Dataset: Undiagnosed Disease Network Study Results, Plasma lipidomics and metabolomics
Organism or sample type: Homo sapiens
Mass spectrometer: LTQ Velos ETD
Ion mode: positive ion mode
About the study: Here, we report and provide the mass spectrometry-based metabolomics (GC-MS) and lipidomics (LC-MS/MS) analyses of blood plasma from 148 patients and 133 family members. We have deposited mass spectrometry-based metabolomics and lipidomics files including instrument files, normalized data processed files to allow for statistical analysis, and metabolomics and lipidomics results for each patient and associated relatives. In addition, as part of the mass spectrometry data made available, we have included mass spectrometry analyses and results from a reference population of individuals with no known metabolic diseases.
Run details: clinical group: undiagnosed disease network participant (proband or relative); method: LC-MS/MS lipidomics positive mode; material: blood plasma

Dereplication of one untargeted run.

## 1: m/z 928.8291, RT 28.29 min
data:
  629.5497: 1000  # C41H73O4+
  631.5648: 929  # C41H75O4+
  605.5501: 640  # C39H73O4+
  599.5024: 615  # C39H67O4+
  627.5337: 473  # C41H71O4+
  95.0851: 462  # C7H11+
  633.5812: 397  # C41H77O4+
  601.5187: 335  # C39H69O4+
  109.1008: 330  # C8H13+
  121.1009: 302  # C9H13+
  135.1167: 259  # C10H15+
  123.1166: 223  # C9H15+
  265.2521: 213  # C18H33O+
  97.1008: 177  # C7H13+
  339.2890: 175  # C21H39O3+
  579.5338: 157  # C37H71O4+
  93.0694: 153  # C7H9+
  341.3040: 148  # C21H41O3+
  107.0852: 144  # C8H11+
  263.2364: 141  # C18H31O+
  655.5662: 141  # C43H75O4+
  149.1322: 139  # C11H17+
  163.1479: 129  # C12H19+
  603.5344: 122  # C39H71O4+
  137.1322: 117  # C10H17+
  111.1166: 103  # C8H15+
  289.2524: 98  # C20H33O+
  133.1009: 98  # C10H13+
Result: triacylglycerol; TG 56:4; C59H106O6; [M+NH4]+.

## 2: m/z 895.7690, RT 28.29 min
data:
  895.7706: 1000  # C56H104NaO6+ (precursor)
  613.5159: 166
  591.5345: 160  # C38H71O4+
  625.5159: 103  # C39H70NaO4+
  603.5344: 85  # C39H71O4+
  614.5204: 49
  592.5381: 44
  264.2684: 41
  626.5198: 31
  604.5381: 25
  265.2523: 24  # C18H33O+
  611.5002: 24  # C38H68NaO4+
  589.5191: 19  # C38H69O4+
  639.5317: 17  # C40H72NaO4+
  95.0851: 16  # C7H11+
  617.5510: 13  # C40H73O4+
  593.5483: 12
  599.5000: 12
  615.5337: 11  # C40H71O4+
  109.1009: 11  # C8H13+
  577.5187: 10  # C37H69O4+
  612.5042: 10
  135.1168: 9  # C10H15+
  97.1008: 8  # C7H13+
  123.1165: 8  # C9H15+
  614.6191: 8
  605.5496: 7  # C39H73O4+
  121.1010: 7  # C9H13+
Result: Likely formula C56H104O6 ([M+Na]+, ion C56H104NaO6+). (p = 0.99)

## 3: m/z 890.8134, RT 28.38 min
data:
  591.5340: 1000  # C38H71O4+
  603.5340: 598  # C39H71O4+
  592.5380: 480
  604.5378: 286
  593.5495: 249  # C38H73O4+
  95.0851: 243  # C7H11+
  589.5184: 230  # C38H69O4+
  265.2521: 188  # C18H33O+
  617.5499: 168  # C40H73O4+
  109.1009: 165  # C8H13+
  577.5176: 147  # C37H69O4+
  97.1008: 127  # C7H13+
  590.5229: 116
  135.1168: 110  # C10H15+
  123.1166: 107  # C9H15+
  121.1010: 104  # C9H13+
  594.5530: 101
  618.5539: 85
  605.5500: 73  # C39H73O4+
  578.5223: 67
  111.1165: 66  # C8H15+
  247.2416: 63  # C18H31+
  253.2519: 62  # C17H33O+
  149.1321: 61  # C11H17+
  137.1323: 53  # C10H17+
  339.2882: 45  # C21H39O3+
  575.5045: 40  # C37H67O4+
  93.0694: 38
Result: [M+NH4]+ of TG 53:2, C56H104O6 (rule-based lipid annotation).

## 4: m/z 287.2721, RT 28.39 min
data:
  287.2728: 1000  # C21H35+ (precursor)
  175.1479: 248  # C13H19+ (C8H16 lost)
  135.1167: 185  # C10H15+ (C11H20 lost)
  161.1322: 140  # C12H17+ (C9H18 lost)
  147.1166: 131  # C11H15+ (C10H20 lost)
  95.0851: 101  # C7H11+ (C14H24 lost)
  109.1009: 93  # C8H13+ (C13H22 lost)
  189.1636: 86  # C14H21+ (C7H14 lost)
  133.1010: 80  # C10H13+ (C11H22 lost)
  121.1009: 76  # C9H13+ (C12H22 lost)
  203.1793: 70  # C15H23+ (C6H12 lost)
  231.2105: 61  # C17H27+ (C4H8 lost)
  123.1166: 56  # C9H15+ (C12H20 lost)
  191.1791: 56  # C14H23+ (C7H12 lost)
  149.1323: 52  # C11H17+ (C10H18 lost)
  107.0853: 49  # C8H11+ (C13H24 lost)
  205.1949: 49  # C15H25+ (C6H10 lost)
  119.0853: 38  # C9H11+ (C12H24 lost)
  217.1948: 37  # C16H25+ (C5H10 lost)
  177.1636: 37  # C13H21+ (C8H14 lost)
  105.0696: 31  # C8H9+ (C13H26 lost)
  93.0695: 25  # C7H9+ (C14H26 lost)
  163.1479: 25  # C12H19+ (C9H16 lost)
  179.1795: 24  # C13H23+ (C8H12 lost)
  97.1008: 22  # C7H13+ (C14H22 lost)
  165.1636: 16  # C12H21+ (C9H14 lost)
  193.1951: 15  # C14H25+ (C7H10 lost)
  137.1324: 14  # C10H17+ (C11H18 lost)
Result: Composition C21H35+; not identified further. (p = 0.99)

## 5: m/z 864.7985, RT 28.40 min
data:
  565.5181: 1000  # C36H69O4+
  591.5338: 981  # C38H71O4+
  577.5179: 692  # C37H69O4+
  563.5031: 344  # C36H67O4+
  95.0851: 223  # C7H11+
  605.5504: 201  # C39H73O4+
  109.1008: 170  # C8H13+
  551.5026: 155  # C35H67O4+
  265.2521: 133  # C18H33O+
  97.1008: 116  # C7H13+
  239.2365: 114  # C16H31O+
  123.1166: 110  # C9H15+
  579.5330: 107  # C37H71O4+
  121.1009: 77  # C9H13+
  111.1166: 73  # C8H15+
  135.1166: 73  # C10H15+
  253.2523: 67  # C17H33O+
  137.1322: 62  # C10H17+
  313.2729: 51  # C19H37O3+
  247.2418: 49  # C18H31+
  149.1319: 39
  151.1481: 37
  165.1633: 31
  327.2892: 29
  267.2677: 27
  341.3044: 27
  619.5652: 25
  125.1325: 25
Result: [M+NH4]+ of TG 51:1, C54H102O6 (rule-based lipid annotation).

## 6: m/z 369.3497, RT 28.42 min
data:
  369.3512: 1000  # C27H45+ (precursor)
  161.1322: 139  # C12H17+
  147.1166: 130  # C11H15+
  135.1167: 97  # C10H15+
  175.1478: 68  # C13H19+ (C14H26 lost)
  149.1322: 62  # C11H17+
  109.1009: 59  # C8H13+
  243.2103: 59  # C18H27+ (C9H18 lost)
  259.2417: 51  # C19H31+ (C8H14 lost)
  215.1791: 51  # C16H23+ (C11H22 lost)
  189.1637: 44  # C14H21+ (C13H24 lost)
  95.0851: 44  # C7H11+
  257.2260: 43  # C19H29+ (C8H16 lost)
  203.1792: 41  # C15H23+ (C12H22 lost)
  233.2261: 39  # C17H29+ (C10H16 lost)
  287.2729: 37  # C21H35+ (C6H10 lost)
  273.2574: 35  # C20H33+ (C7H12 lost)
  163.1479: 33  # C12H19+
  123.1166: 31  # C9H15+
  121.1009: 28  # C9H13+
  229.1947: 28  # C17H25+ (C10H20 lost)
  219.2105: 26  # C16H27+ (C11H18 lost)
  201.1636: 25  # C15H21+ (C12H24 lost)
  247.2420: 24  # C18H31+ (C9H14 lost)
  217.1949: 23  # C16H25+ (C11H20 lost)
  133.1011: 23  # C10H13+
  205.1949: 23  # C15H25+ (C12H20 lost)
  97.1008: 20  # C7H13+
Result: Composition C27H45+; not identified further. Class: Steroids and steroid derivatives. (p = 1.00)

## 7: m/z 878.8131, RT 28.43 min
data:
  605.5494: 1000  # C39H73O4+
  577.5184: 944  # C37H69O4+
  579.5330: 827  # C37H71O4+
  95.0850: 137  # C7H11+
  265.2509: 136  # C18H33O+
  109.1006: 97  # C8H13+
  551.5024: 77  # C35H67O4+
  689.9197: 64
  438.2152: 62
  97.0998: 61
  117.1382: 61
  123.1158: 59  # C9H15+
  535.5685: 58
  449.0435: 57
  832.9039: 56
  196.8700: 55
  254.2558: 52
  203.1502: 51
  164.0493: 51
  172.1110: 50  # C12H14N+
  233.7457: 46
Result: Lipid: TG 52:1 (C55H104O6, [M+NH4]+). Sum composition; the individual chains are not resolved.

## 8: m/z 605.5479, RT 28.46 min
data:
  605.5500: 1000  # C39H73O4+ (precursor)
  95.0852: 641  # C7H11+
  109.1009: 448  # C8H13+
  97.1008: 337  # C7H13+
  135.1168: 290  # C10H15+
  121.1010: 273  # C9H13+
  265.2523: 252  # C18H33O+
  123.1167: 227  # C9H15+
  111.1166: 182  # C8H15+
  149.1323: 141  # C11H17+
  247.2420: 130  # C18H31+
  137.1323: 110  # C10H17+
  267.2682: 93  # C18H35O+
  107.0853: 85  # C8H11+
  93.0695: 79  # C7H9+
  151.1480: 71  # C11H19+
  165.1636: 62  # C12H21+
  163.1479: 56  # C12H19+
  266.2558: 46
  96.0885: 42
  249.2581: 36
  153.1273: 34
  125.1323: 33  # C9H17+
  110.1041: 33
  139.1116: 32  # C9H15O+
  136.1199: 31
  111.0802: 27  # C7H11O+
  177.1637: 27  # C13H21+
Result: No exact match. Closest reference: DG 34:1 ([M+H-H2O]+ 577.5190), shifted by +28.0313 (+C2H4). That gives C39H73O4+. The scaffold is a hypothesis. Possibly an in-source product of 5.

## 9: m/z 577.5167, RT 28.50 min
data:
  577.5179: 1000  # C37H69O4+ (precursor)
  95.0851: 484  # C7H11+
  109.1009: 366  # C8H13+
  97.1008: 219  # C7H13+
  265.2522: 212  # C18H33O+
  135.1167: 211  # C10H15+
  121.1009: 199  # C9H13+
  123.1166: 171  # C9H15+
  239.2365: 129  # C16H31O+
  149.1322: 111  # C11H17+
  111.1166: 103  # C8H15+
  247.2418: 97  # C18H31+
  137.1323: 78  # C10H17+
  151.1480: 61  # C11H19+
  93.0694: 59  # C7H9+
  107.0852: 53  # C8H11+
  165.1635: 49  # C12H21+
  163.1478: 38  # C12H19+
  221.2262: 31  # C16H29+
  125.1322: 29  # C9H17+
  139.1115: 24  # C9H15O+
  153.1271: 21  # C10H17O+
  99.0802: 19  # C6H11O+
  111.0800: 19
  177.1635: 16
  313.2731: 15
  191.1792: 14
  179.1793: 12
Result: Composition C37H69O4+; not identified further. Class: Glycerolipids. (p = 1.00)

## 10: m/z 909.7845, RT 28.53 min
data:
  909.7870: 1000  # C57H106NaO6+ (precursor)
  627.5317: 180
  605.5505: 170  # C39H73O4+
  625.5163: 133  # C39H70NaO4+
  603.5345: 111  # C39H71O4+
  628.5354: 63
  606.5535: 60
  626.5201: 46
  604.5380: 40
  265.2524: 23  # C18H33O+
  95.0852: 16  # C7H11+
  607.5657: 15  # C39H75O4+
  629.5475: 12
  109.1010: 12  # C8H13+
  121.1010: 9  # C9H13+
  97.1008: 9  # C7H13+
  653.5463: 8  # C41H74NaO4+
  135.1168: 8  # C10H15+
  267.2682: 7
  247.2425: 6
  123.1165: 6
  631.5658: 5
  111.1167: 5
  599.5006: 5
Result: Likely formula C57H106O6 ([M+Na]+, ion C57H106NaO6+). Class: Glycerolipids. (p = 0.95)

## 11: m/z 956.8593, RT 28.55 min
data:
  660.5999: 1000
  659.5968: 572  # C43H79O4+
  600.5067: 440
  599.5028: 367  # C39H67O4+
  95.0852: 230  # C7H11+
  263.2368: 178  # C18H31O+
  109.1009: 156  # C8H13+
  123.1168: 121  # C9H15+
  658.5836: 87
  121.1010: 76  # C9H13+
  137.1324: 69  # C10H17+
  135.1168: 66  # C10H15+
  97.1009: 65  # C7H13+
  245.2262: 58  # C18H29+
  602.5217: 57
  264.2403: 56
  133.1011: 55  # C10H13+
  93.0695: 55  # C7H9+
  397.3676: 52  # C25H49O3+
  657.5806: 50  # C43H77O4+
  161.1324: 50  # C12H17+
  601.5175: 50  # C39H69O4+
  149.1322: 49  # C11H17+
  107.0853: 48  # C8H11+
  163.1480: 46  # C12H19+
  175.1479: 41  # C13H19+
  147.1167: 40
  111.1167: 39
Result: triacylglycerol; TG 58:4; C61H110O6; [M+NH4]+. Sum composition; the individual chains are not resolved.

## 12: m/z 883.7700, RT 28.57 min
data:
  883.7715: 1000  # C55H104NaO6+ (precursor)
  599.5007: 123  # C37H68NaO4+
  577.5187: 120  # C37H69O4+
  579.5342: 116  # C37H71O4+
  627.5319: 112  # C39H72NaO4+
  605.5504: 106  # C39H73O4+
  601.5168: 102
  578.5226: 38
  600.5042: 38
  628.5354: 36
  606.5535: 35
  580.5384: 35
  602.5204: 31
  265.2525: 16  # C18H33O+
  95.0852: 15  # C7H11+
  109.1010: 12  # C8H13+
  239.2369: 11  # C16H31O+
  97.1008: 9  # C7H13+
  123.1167: 8  # C9H15+
  267.2679: 7  # C18H35O+
  137.1324: 5  # C10H17+
  111.1167: 5  # C8H15+
Result: Likely formula C55H104O6 ([M+Na]+, ion C55H104NaO6+). Class: Glycerolipids. (p = 0.99)

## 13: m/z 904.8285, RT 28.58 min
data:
  605.5499: 1000  # C39H73O4+
  603.5339: 763  # C39H71O4+
  607.5656: 168  # C39H75O4+
  265.2522: 148  # C18H33O+
  95.0851: 128  # C7H11+
  109.1008: 98  # C8H13+
  97.1008: 83  # C7H13+
  135.1167: 68  # C10H15+
  123.1165: 59  # C9H15+
  267.2670: 58  # C18H35O+
  247.2416: 57  # C18H31+
  631.5673: 57  # C41H75O4+
  121.1009: 55  # C9H13+
  111.1165: 53  # C8H15+
  149.1321: 39
  137.1323: 39
  341.3030: 32
  339.2892: 28
  575.5049: 25
  577.5167: 24
  107.0852: 23
  151.1474: 23
Result: triacylglycerol; TG 54:2; C57H106O6; [M+NH4]+.

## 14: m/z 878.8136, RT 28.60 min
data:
  577.5182: 1000  # C37H69O4+
  579.5337: 995  # C37H71O4+
  605.5499: 951  # C39H73O4+
  95.0851: 161  # C7H11+
  265.2521: 142  # C18H33O+
  109.1008: 134  # C8H13+
  239.2366: 95  # C16H31O+
  97.1008: 87  # C7H13+
  123.1166: 77  # C9H15+
  267.2679: 71  # C18H35O+
  135.1167: 61  # C10H15+
  121.1008: 57  # C9H13+
  111.1166: 56  # C8H15+
  137.1323: 54  # C10H17+
  247.2418: 48  # C18H31+
  341.3050: 40  # C21H41O3+
  151.1476: 29
  149.1327: 27
  165.1635: 25
  313.2734: 24
  339.2895: 23
Result: Level 3: TG 52:1 | C55H104O6 | [M+NH4]+.

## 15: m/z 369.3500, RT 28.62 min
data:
  369.3516: 1000  # C27H45+ (precursor)
  161.1324: 137  # C12H17+
  147.1168: 123  # C11H15+
  135.1168: 101  # C10H15+
  175.1480: 73  # C13H19+ (C14H26 lost)
  149.1324: 66  # C11H17+
  243.2106: 60  # C18H27+ (C9H18 lost)
  109.1010: 59  # C8H13+
  189.1637: 53  # C14H21+ (C13H24 lost)
  215.1793: 52  # C16H23+ (C11H22 lost)
  259.2420: 49  # C19H31+ (C8H14 lost)
  95.0852: 47  # C7H11+
  257.2261: 46  # C19H29+ (C8H16 lost)
  233.2265: 39  # C17H29+ (C10H16 lost)
  203.1793: 39  # C15H23+ (C12H22 lost)
  287.2731: 37  # C21H35+ (C6H10 lost)
  273.2574: 37  # C20H33+ (C7H12 lost)
  123.1168: 36  # C9H15+
  163.1480: 33  # C12H19+
  229.1950: 31  # C17H25+ (C10H20 lost)
  121.1011: 26  # C9H13+
  201.1637: 26  # C15H21+ (C12H24 lost)
  247.2419: 25  # C18H31+ (C9H14 lost)
  219.2107: 24  # C16H27+ (C11H18 lost)
  205.1952: 24  # C15H25+ (C12H20 lost)
  217.1951: 21  # C16H25+ (C11H20 lost)
  97.1008: 20  # C7H13+
  133.1011: 20  # C10H13+
Result: Composition C27H45+; not identified further. Class: Steroids and steroid derivatives. (p = 1.00)

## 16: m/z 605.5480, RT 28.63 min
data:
  605.5497: 1000  # C39H73O4+ (precursor)
  95.0851: 328  # C7H11+
  109.1009: 244  # C8H13+
  97.1008: 200  # C7H13+
  265.2522: 183  # C18H33O+
  135.1167: 158  # C10H15+
  121.1009: 153  # C9H13+
  123.1166: 131  # C9H15+
  111.1166: 103  # C8H15+
  247.2419: 86  # C18H31+
  149.1323: 83  # C11H17+
  267.2681: 69  # C18H35O+
  137.1322: 61  # C10H17+
  107.0853: 50  # C8H11+
  151.1479: 45  # C11H19+
  93.0694: 41  # C7H9+
  163.1479: 34  # C12H19+
  165.1636: 33  # C12H21+
  153.1271: 20  # C10H17O+
  249.2577: 20  # C18H33+
  125.1323: 20  # C9H17+
  266.2556: 19
  341.3051: 19  # C21H41O3+
  139.1114: 18  # C9H15O+
  111.0802: 16  # C7H11O+
  177.1638: 16  # C13H21+
  179.1795: 15  # C13H23+
  96.0883: 13
Result: Composition C39H73O4+; not identified further. Class: Glycerolipids. (p = 0.96)

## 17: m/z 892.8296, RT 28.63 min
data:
  593.5499: 1000  # C38H73O4+
  591.5345: 885  # C38H71O4+
  605.5502: 816  # C39H73O4+
  95.0852: 225  # C7H11+
  109.1009: 172  # C8H13+
  265.2522: 171  # C18H33O+
  97.1008: 141  # C7H13+
  619.5659: 129  # C40H75O4+
  123.1167: 113  # C9H15+
  577.5187: 90  # C37H69O4+
  111.1165: 81  # C8H15+
  137.1323: 70  # C10H17+
  592.5396: 67
  267.2680: 66  # C18H35O+
  594.5543: 66
  606.5527: 61
  121.1010: 60  # C9H13+
  135.1168: 57  # C10H15+
  247.2422: 49  # C18H31+
  151.1481: 43  # C11H19+
  633.5817: 33
  341.3041: 33
  149.1325: 32
  565.5199: 32
  327.2891: 27
  165.1634: 24
  235.2418: 24
  339.2900: 23
Result: Level 3: TG 53:1 | C56H106O6 | [M+NH4]+.

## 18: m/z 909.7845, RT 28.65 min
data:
  909.7866: 1000  # C57H106NaO6+ (precursor)
  625.5161: 142  # C39H70NaO4+
  627.5314: 125
  605.5502: 116  # C39H73O4+
  603.5344: 113  # C39H71O4+
  626.5198: 48
  604.5386: 40
  606.5531: 38
  628.5353: 38
  607.5657: 32  # C39H75O4+
  629.5478: 32
  265.2524: 16  # C18H33O+
  653.5477: 15  # C41H74NaO4+
  597.4850: 14  # C37H66NaO4+
  95.0852: 14  # C7H11+
  631.5652: 12  # C41H75O4+
  575.5032: 11  # C37H67O4+
  608.5679: 11
  109.1009: 11  # C8H13+
  630.5511: 10
  97.1008: 7  # C7H13+
  135.1168: 6  # C10H15+
  123.1166: 6  # C9H15+
  267.2683: 6
  121.1010: 6
  111.1166: 5
Result: Likely formula C57H106O6 ([M+Na]+, ion C57H106NaO6+). Class: Glycerolipids. (p = 0.98)

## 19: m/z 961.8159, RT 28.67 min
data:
  961.8177: 1000  # C61H110NaO6+ (precursor)
  621.4854: 159  # C39H66NaO4+
  681.5792: 129
  659.5969: 109  # C43H79O4+
  599.5029: 102  # C39H67O4+
  622.4885: 55
  682.5822: 49
  679.5641: 46
  661.6133: 40  # C43H81O4+
  660.6002: 39
  683.5947: 39
  600.5071: 31
  657.5812: 31  # C43H77O4+
  95.0852: 17  # C7H11+
  680.5662: 17
  662.6166: 15
  684.5989: 13
  263.2372: 13  # C18H31O+
  658.5839: 12
  109.1009: 11  # C8H13+
  303.2292: 10  # C18H32NaO2+
  123.1167: 9  # C9H15+
  121.1011: 8  # C9H13+
  97.1009: 8  # C7H13+
  301.2131: 6
  135.1167: 6
  623.4991: 6
Result: Likely formula C61H110O6 ([M+Na]+, ion C61H110NaO6+). Class: Glycerolipids. (p = 0.95)

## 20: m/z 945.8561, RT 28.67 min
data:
  646.5837: 1000
  645.5801: 438  # C42H77O4+
  648.5996: 438
  95.0851: 348  # C7H11+
  604.5373: 317
  109.1008: 225  # C8H13+
  265.2511: 216  # C18H33O+
  603.5314: 205
  618.5523: 203
  121.1009: 192  # C9H13+
  576.5082: 192
  123.1164: 183  # C9H15+
  672.6025: 173
  632.5708: 170
  135.1168: 153  # C10H15+
  647.5978: 152
  602.5176: 145
  97.1009: 136  # C7H13+
  575.5027: 134  # C37H67O4+
  149.1323: 117  # C11H17+
  601.5170: 115  # C39H69O4+
  111.1165: 106  # C8H15+
  617.5464: 102
  631.5680: 84
  263.2347: 82
  163.1476: 79  # C12H19+
  247.2418: 78  # C18H31+
  658.5778: 75  # C42H76NO4+
Result: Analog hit: TG 55:3 | [M+NH4]+ | delta +29.0265 | +CH3N. That gives C59H109NO6 ([M+NH4]+). The formula is firmer than the structure.

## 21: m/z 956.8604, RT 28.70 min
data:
  659.5961: 1000  # C43H79O4+
  599.5023: 848  # C39H67O4+
  661.6125: 409  # C43H81O4+
  657.5806: 379  # C43H77O4+
  95.0851: 275  # C7H11+
  109.1008: 184  # C8H13+
  263.2365: 160  # C18H31O+
  121.1009: 144  # C9H13+
  123.1166: 130  # C9H15+
  135.1166: 123  # C10H15+
  261.2209: 118  # C18H29O+
  97.1008: 93  # C7H13+
  149.1322: 88  # C11H17+
  265.2520: 83  # C18H33O+
  93.0694: 79  # C7H9+
  107.0852: 78  # C8H11+
  397.3672: 77  # C25H49O3+
  137.1322: 70  # C10H17+
  133.1009: 61  # C10H13+
  161.1322: 61  # C12H17+
  111.1166: 57  # C8H15+
  147.1166: 54  # C11H15+
  163.1479: 54  # C12H19+
  601.5178: 52  # C39H69O4+
  245.2255: 51  # C18H29+
  175.1478: 46  # C13H19+
  119.0853: 43  # C9H11+
  151.1479: 40
Result: triacylglycerol; TG 58:4; C61H110O6; [M+NH4]+.

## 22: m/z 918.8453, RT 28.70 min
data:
  619.5656: 1000  # C40H75O4+
  620.5690: 530
  603.5339: 375  # C39H71O4+
  617.5498: 255  # C40H73O4+
  605.5498: 229  # C39H73O4+
  95.0851: 223  # C7H11+
  265.2521: 199  # C18H33O+
  604.5378: 192
  109.1009: 157  # C8H13+
  618.5524: 135
  606.5525: 132
  97.1009: 131  # C7H13+
  135.1167: 123  # C10H15+
  121.1009: 111  # C9H13+
  631.5659: 105  # C41H75O4+
  591.5342: 103  # C38H71O4+
  123.1167: 94  # C9H15+
  111.1166: 83  # C8H15+
  621.5812: 76  # C40H77O4+
  149.1322: 72  # C11H17+
  632.5687: 63
  247.2418: 60  # C18H31+
  645.5810: 57  # C42H77O4+
  589.5178: 55  # C38H69O4+
  592.5376: 55
  137.1322: 53  # C10H17+
  622.5851: 52
  339.2885: 42  # C21H39O3+
Result: Lipid: TG 55:2 (C58H108O6, [M+NH4]+).
